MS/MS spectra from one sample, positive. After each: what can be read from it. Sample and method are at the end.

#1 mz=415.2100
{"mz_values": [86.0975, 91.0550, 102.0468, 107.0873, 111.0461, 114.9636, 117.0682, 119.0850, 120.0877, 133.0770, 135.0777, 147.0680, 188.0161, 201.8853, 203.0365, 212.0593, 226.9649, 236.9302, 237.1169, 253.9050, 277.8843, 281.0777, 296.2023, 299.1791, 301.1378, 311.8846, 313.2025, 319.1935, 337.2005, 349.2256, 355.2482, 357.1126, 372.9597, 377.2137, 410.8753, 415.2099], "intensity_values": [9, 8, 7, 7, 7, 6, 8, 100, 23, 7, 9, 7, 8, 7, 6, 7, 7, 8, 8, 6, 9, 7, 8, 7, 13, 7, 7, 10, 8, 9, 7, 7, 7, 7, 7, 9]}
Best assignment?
Ion formula C24H31O6+; adduct and structure open. Estimated probability 0.90. RT 299 s.
Fragment ions: m/z 415.2099 C24H31O6+ (precursor) | m/z 299.1791 C23H23+ | m/z 119.0850 C9H11+ | m/z 117.0682 C9H9+ | m/z 91.0550 C7H7+

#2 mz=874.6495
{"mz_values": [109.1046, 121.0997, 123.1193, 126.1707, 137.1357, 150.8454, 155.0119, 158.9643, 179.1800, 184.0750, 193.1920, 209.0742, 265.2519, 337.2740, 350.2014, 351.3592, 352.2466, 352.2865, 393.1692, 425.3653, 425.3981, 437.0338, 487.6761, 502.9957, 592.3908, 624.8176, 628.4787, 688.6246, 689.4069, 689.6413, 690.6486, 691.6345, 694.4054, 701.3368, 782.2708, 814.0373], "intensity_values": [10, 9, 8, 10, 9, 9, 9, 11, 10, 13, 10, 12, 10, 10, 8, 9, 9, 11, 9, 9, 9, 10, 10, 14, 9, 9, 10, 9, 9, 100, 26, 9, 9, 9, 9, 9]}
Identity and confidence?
Fragments are those of a phosphatidylserine. Mass fits PS 42:1, C48H92NO10P, as [M+H]+. Sum composition; the individual chains are not resolved. RT 573 s.
Fragment ions: m/z 691.6345 C41H88O5P+ | m/z 690.6486 C41H89NO4P+ | m/z 689.6413 C45H85O4+ | m/z 688.6246 C44H82NO4+ | m/z 592.3908 C30H59NO8P+ | m/z 425.3981 C27H53O3+ | m/z 352.2865 C21H38NO3+ | m/z 352.2466 C20H34NO4+ | m/z 351.3592 C24H47O+ | m/z 337.2740 C21H37O3+ | m/z 265.2519 C18H33O+ | m/z 179.1800 C13H23+ | m/z 121.0997 C9H13+

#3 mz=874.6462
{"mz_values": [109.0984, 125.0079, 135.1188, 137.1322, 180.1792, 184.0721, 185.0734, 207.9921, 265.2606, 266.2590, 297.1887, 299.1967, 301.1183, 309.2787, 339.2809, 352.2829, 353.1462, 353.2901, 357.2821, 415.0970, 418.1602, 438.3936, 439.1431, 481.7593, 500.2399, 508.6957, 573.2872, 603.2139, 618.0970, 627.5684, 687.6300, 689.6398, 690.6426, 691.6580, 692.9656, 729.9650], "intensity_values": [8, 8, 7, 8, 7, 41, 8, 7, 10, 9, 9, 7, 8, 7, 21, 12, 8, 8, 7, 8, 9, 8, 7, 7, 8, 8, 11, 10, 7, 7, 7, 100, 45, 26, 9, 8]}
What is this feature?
phosphatidylserine; PS 42:1; C48H92NO10P; [M+H]+. Only the total of carbons and double bonds is known. RT 584 s.
Fragment ions: m/z 691.6580 C45H87O4+ | m/z 687.6300 C45H83O4+ | m/z 627.5684 C42H75O3+ | m/z 438.3936 C27H52NO3+ | m/z 352.2829 C21H38NO3+ | m/z 309.2787 C20H37O2+ | m/z 301.1183 C14H22O5P+ | m/z 299.1967 C13H32O5P+ | m/z 297.1887 C13H29O7+ | m/z 137.1322 C10H17+ | m/z 125.0079 C2H5O6+

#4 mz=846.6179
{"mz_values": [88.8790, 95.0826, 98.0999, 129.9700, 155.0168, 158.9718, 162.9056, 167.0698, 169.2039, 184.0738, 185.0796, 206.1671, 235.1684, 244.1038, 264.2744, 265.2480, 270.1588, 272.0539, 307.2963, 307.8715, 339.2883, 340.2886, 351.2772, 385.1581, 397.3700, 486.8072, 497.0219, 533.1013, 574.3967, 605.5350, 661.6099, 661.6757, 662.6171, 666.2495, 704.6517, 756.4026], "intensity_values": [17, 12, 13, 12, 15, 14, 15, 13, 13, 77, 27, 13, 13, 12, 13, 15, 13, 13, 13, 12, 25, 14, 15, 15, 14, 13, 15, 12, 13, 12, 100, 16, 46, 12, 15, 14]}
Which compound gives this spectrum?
Lipid: PS 40:1 (C46H88NO10P, [M+H]+). RT 596 s.
Fragment ions: m/z 704.6517 C45H86NO4+ | m/z 662.6171 C39H85NO4P+ | m/z 661.6099 C43H81O4+ | m/z 605.5350 C35H73O7+ | m/z 339.2883 C21H39O3+ | m/z 307.2963 C21H39O+ | m/z 235.1684 C15H23O2+ | m/z 167.0698 C9H11O3+ | m/z 155.0168 C3H7O7+

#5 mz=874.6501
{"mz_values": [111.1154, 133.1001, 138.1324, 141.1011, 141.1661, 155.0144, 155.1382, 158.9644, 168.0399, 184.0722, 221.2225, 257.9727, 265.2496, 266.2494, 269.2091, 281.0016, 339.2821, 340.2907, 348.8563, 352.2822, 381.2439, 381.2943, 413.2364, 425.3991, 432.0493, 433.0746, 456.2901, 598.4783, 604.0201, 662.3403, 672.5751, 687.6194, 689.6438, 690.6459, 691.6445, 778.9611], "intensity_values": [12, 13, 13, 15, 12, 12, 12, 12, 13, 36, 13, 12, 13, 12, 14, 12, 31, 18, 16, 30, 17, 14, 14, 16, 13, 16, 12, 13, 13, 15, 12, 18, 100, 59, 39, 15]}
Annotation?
phosphatidylserine; PS 42:1; C48H92NO10P; [M+H]+. Only the total of carbons and double bonds is known. RT 604 s.
Fragment ions: m/z 690.6459 C41H89NO4P+ | m/z 689.6438 C45H85O4+ | m/z 672.5751 C39H78NO7+ | m/z 598.4783 C31H69NO7P+ | m/z 456.2901 C31H38NO2+ | m/z 425.3991 C27H53O3+ | m/z 352.2822 C21H38NO3+ | m/z 269.2091 C16H29O3+ | m/z 265.2496 C18H33O+ | m/z 133.1001 C10H13+ | m/z 111.1154 C8H15+

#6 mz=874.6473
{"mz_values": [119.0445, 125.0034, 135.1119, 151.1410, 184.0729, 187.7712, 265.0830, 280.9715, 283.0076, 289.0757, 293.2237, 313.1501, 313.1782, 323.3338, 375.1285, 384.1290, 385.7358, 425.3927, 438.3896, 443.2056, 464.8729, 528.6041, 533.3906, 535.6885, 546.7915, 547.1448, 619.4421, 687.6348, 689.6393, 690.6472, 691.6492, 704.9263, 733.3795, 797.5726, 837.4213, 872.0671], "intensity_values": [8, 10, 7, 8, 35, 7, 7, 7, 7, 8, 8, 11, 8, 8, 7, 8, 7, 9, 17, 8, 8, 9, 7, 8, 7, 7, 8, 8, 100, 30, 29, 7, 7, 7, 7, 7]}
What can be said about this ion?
phosphatidylserine; PS 42:1; C48H92NO10P; [M+H]+. Sum composition; the individual chains are not resolved. RT 606 s.
Fragment ions: m/z 797.5726 C45H82O9P+ | m/z 690.6472 C41H89NO4P+ | m/z 438.3896 C27H52NO3+

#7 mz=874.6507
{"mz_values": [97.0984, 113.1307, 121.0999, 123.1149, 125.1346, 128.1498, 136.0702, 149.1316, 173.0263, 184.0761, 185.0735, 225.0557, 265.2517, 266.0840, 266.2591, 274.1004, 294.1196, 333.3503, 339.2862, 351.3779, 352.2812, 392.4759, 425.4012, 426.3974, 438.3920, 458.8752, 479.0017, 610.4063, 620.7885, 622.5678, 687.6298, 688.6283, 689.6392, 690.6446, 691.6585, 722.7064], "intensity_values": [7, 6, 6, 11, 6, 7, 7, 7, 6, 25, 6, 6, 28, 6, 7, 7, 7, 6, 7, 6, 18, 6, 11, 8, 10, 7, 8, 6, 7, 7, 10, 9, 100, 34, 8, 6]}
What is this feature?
[M+H]+ of PS 42:1, C48H92NO10P (rule-based lipid annotation). RT 636 s.
Fragment ions: m/z 691.6585 C45H87O4+ | m/z 687.6298 C45H83O4+ | m/z 610.4063 C30H61NO9P+ | m/z 438.3920 C27H52NO3+ | m/z 352.2812 C21H38NO3+ | m/z 339.2862 C21H39O3+ | m/z 333.3503 C24H45+ | m/z 265.2517 C18H33O+ | m/z 225.0557 C14H9O3+ | m/z 149.1316 C11H17+ | m/z 121.0999 C9H13+

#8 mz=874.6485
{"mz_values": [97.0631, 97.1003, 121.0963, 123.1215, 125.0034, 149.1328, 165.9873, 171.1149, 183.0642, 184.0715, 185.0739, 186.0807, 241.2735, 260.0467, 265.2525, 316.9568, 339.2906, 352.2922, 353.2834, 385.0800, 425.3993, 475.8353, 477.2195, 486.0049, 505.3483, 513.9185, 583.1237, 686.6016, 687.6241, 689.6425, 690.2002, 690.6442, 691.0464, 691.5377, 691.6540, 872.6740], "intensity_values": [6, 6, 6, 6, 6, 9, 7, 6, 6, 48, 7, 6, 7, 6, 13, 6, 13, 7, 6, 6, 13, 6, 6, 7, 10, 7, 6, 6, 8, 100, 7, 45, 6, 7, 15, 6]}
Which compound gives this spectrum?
PS 42:1, C48H92NO10P, [M+H]+; phosphatidylserine by its class-specific fragments. RT 638 s.
Fragment ions: m/z 689.6425 C45H85O4+ | m/z 686.6016 C44H80NO4+ | m/z 425.3993 C27H53O3+ | m/z 265.2525 C18H33O+ | m/z 183.0642 C9H11O4+ | m/z 171.1149 C13H15+ | m/z 149.1328 C11H17+ | m/z 97.1003 C7H13+

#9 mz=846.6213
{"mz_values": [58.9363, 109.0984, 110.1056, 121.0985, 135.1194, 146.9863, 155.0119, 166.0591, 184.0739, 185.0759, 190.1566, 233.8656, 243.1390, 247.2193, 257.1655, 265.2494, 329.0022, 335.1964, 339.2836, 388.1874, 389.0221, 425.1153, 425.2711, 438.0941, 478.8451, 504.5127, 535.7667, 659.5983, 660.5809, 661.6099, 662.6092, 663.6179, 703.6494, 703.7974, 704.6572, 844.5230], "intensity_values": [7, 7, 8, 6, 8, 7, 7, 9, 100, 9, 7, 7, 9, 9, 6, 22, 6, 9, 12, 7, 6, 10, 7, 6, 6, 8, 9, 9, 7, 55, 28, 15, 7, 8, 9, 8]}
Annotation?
Ion C46H89NO10P+, likely [M+H]+ of C46H88NO10P; structure open. Class: Glycerophospholipids. Estimated probability 0.98. RT 650 s.
Fragment ions: m/z 704.6572 C45H86NO4+ | m/z 662.6092 C42H80NO4+ | m/z 661.6099 C43H81O4+ | m/z 659.5983 C43H79O4+ | m/z 504.5127 C34H66NO+ | m/z 335.1964 C16H32O5P+ | m/z 243.1390 C16H19O2+

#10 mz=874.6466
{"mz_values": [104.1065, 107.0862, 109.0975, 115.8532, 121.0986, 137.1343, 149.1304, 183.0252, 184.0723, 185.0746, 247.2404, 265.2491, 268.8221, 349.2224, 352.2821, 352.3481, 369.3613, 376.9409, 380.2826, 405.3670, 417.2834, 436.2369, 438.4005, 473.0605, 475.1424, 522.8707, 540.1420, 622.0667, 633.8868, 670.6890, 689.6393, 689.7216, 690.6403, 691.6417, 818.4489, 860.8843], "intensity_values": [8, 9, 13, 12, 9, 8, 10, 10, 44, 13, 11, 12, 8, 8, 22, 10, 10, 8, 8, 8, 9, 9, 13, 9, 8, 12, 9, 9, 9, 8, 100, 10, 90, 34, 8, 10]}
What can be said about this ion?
Lipid: PS 42:1 (C48H92NO10P, [M+H]+). RT 656 s.
Fragment ions: m/z 690.6403 C44H84NO4+ | m/z 670.6890 C46H88NO+ | m/z 417.2834 C22H41O7+ | m/z 352.2821 C21H38NO3+ | m/z 349.2224 C17H33O7+ | m/z 247.2404 C18H31+ | m/z 107.0862 C8H11+

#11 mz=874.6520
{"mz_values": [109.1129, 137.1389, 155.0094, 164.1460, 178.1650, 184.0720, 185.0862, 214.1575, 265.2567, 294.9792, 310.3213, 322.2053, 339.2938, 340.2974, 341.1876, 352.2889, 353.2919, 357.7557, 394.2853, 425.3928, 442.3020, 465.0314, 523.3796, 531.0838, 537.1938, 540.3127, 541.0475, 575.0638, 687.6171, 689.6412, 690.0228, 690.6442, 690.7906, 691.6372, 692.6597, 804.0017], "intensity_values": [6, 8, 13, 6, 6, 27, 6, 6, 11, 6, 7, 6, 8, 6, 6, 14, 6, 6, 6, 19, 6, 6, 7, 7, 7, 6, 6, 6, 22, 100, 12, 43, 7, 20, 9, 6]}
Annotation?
phosphatidylserine; PS 42:1; C48H92NO10P; [M+H]+. RT 670 s.
Fragment ions: m/z 691.6372 C41H88O5P+ | m/z 689.6412 C45H85O4+ | m/z 340.2974 C24H38N+ | m/z 214.1575 C15H20N+ | m/z 155.0094 C3H8O5P+

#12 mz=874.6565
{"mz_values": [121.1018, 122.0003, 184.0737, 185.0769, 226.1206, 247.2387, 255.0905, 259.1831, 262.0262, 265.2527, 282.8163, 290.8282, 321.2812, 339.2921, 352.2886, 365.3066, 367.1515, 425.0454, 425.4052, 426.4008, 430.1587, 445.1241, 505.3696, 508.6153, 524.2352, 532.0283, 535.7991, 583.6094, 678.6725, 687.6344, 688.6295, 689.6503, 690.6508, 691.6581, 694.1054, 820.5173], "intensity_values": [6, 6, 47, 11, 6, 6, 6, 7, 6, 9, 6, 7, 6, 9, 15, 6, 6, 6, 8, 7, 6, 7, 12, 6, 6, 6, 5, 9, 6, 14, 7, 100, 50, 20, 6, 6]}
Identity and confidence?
Ion C48H93NO10P+, likely [M+H]+ of C48H92NO10P; structure open. Class: Glycerophospholipids. Estimated probability 0.93. RT 689 s.
Fragment ions: m/z 691.6581 C45H87O4+ | m/z 689.6503 C42H90O4P+ | m/z 688.6295 C41H87NO4P+ | m/z 678.6725 C44H88NO3+ | m/z 265.2527 C18H33O+ | m/z 122.0003 C2H5NO3P+ | m/z 121.1018 C9H13+

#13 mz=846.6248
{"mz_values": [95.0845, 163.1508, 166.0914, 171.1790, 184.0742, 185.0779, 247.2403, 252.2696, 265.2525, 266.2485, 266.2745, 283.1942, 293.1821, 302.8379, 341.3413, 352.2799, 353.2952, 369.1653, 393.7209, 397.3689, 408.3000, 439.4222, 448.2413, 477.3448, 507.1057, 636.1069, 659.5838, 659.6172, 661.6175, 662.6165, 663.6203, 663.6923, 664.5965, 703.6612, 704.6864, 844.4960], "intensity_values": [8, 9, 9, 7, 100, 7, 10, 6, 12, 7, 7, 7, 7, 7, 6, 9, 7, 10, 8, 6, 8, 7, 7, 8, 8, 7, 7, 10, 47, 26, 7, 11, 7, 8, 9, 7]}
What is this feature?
Lipid: PS 40:1 (C46H88NO10P, [M+H]+). Sum composition; the individual chains are not resolved. RT 689 s.
Fragment ions: m/z 662.6165 C39H85NO4P+ | m/z 659.6172 C40H83O6+ | m/z 341.3413 C22H45O2+ | m/z 266.2485 C17H32NO+ | m/z 265.2525 C18H33O+ | m/z 252.2696 C17H34N+ | m/z 247.2403 C18H31+ | m/z 95.0845 C7H11+

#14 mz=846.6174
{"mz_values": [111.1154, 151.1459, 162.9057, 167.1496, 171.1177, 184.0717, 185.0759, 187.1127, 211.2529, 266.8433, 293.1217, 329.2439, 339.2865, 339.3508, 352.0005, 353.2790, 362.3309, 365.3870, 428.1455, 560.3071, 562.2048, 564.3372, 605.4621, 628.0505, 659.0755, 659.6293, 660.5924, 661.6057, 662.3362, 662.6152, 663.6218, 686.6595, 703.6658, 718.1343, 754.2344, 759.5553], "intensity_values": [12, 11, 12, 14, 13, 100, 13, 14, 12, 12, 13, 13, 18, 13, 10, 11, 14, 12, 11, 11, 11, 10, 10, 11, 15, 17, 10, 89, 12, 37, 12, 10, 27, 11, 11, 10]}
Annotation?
phosphatidylserine; PS 40:1; C46H88NO10P; [M+H]+. RT 695 s.
Fragment ions: m/z 759.5553 C42H80O9P+ | m/z 662.6152 C39H85NO4P+ | m/z 660.5924 C42H78NO4+ | m/z 353.2790 C18H42O4P+ | m/z 339.2865 C21H39O3+ | m/z 329.2439 C22H33O2+ | m/z 187.1127 C13H15O+ | m/z 171.1177 C13H15+ | m/z 111.1154 C8H15+

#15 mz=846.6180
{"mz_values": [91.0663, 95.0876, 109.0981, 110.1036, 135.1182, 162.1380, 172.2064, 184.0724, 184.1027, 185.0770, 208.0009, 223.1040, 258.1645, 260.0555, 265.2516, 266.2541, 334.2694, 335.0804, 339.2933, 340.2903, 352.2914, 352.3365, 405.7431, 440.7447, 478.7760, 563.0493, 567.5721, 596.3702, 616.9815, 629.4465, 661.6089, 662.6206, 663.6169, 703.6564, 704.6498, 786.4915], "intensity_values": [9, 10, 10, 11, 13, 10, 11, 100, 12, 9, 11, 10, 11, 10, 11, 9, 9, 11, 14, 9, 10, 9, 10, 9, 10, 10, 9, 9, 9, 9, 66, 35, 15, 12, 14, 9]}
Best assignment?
Level 3: PS 40:1 | C46H88NO10P | [M+H]+. Sum composition; the individual chains are not resolved. RT 698 s.
Fragment ions: m/z 662.6206 C39H85NO4P+ | m/z 661.6089 C43H81O4+ | m/z 265.2516 C18H33O+ | m/z 260.0555 C13H10NO5+ | m/z 172.2064 C11H26N+

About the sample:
Instrument: maXis
Method: organic extract, maXis
Run type: blank
Data set: Human dataset
MassIVE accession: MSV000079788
